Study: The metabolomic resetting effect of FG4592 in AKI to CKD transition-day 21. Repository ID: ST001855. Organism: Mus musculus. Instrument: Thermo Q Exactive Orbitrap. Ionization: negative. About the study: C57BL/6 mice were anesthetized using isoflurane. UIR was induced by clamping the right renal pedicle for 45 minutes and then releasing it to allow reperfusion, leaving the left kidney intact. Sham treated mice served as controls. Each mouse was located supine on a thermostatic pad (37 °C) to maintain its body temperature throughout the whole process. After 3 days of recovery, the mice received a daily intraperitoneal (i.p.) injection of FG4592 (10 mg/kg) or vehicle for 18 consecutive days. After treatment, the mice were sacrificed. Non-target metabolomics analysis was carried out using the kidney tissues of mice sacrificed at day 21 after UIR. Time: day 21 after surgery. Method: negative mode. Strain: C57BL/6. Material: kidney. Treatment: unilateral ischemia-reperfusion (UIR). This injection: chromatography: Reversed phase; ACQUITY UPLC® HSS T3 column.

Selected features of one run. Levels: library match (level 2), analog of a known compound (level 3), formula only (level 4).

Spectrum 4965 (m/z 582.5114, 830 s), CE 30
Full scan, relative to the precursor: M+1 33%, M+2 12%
Vs, above 60% of base peak: 280.265 [C18H34NO-]	536.506 [C34H66NO3- (loss of CH2O2)]
S, 25-60%: 237.222 [C16H29O-]	263.238 [C18H31O-]	297.281 [C19H37O2-]	506.495 [C33H64NO2- (loss of C2H4O3)]
M, 5-25%: 152.995	254.249 [C16H32NO-]	255.233 [C16H31O2-]	281.270	296.261	488.486	504.479 [C33H62NO2- (loss of C2H6O3)]	537.510
Call: The ion is C35H68NO5-. Likely class: Sphingolipids.

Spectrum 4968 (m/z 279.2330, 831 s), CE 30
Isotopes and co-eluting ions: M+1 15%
Vs, above 60% of base peak: 279.233 [precursor]
M, 5-25%: 59.012 [C2H3O2-]	113.096 [C7H13O- (loss of C11H18O)]	232.924
W, below 5%: 57.033 [C3H5O-]	103.933	121.028	122.031	131.905	169.070	209.804	235.206 [C16H27O- (loss of C2H4O)]
Call: The ion is C18H31O2-. Likely class: Fatty Acyls. Possibly formed in the source.

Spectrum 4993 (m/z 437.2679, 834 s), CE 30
Vs, above 60% of base peak: 152.995 [C3H6O5P-]
M, 5-25%: 78.957 [O3P-]	255.233	269.034
W, below 5%: 171.005
Call: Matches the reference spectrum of LPA 18:0: C21H43O7P, ion [M-H]-. The spectrum gives chain length, not branching or attachment site. Belongs to lysophosphatidic acid.

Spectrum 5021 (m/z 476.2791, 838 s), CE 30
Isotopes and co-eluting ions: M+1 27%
Vs, above 60% of base peak: 279.233 [C18H31O2- (loss of C5H12NO5P)]
M, 5-25%: 280.237
Call: [M-H]- of LPE 18:2, C23H44NO7P (rule-based lipid annotation).
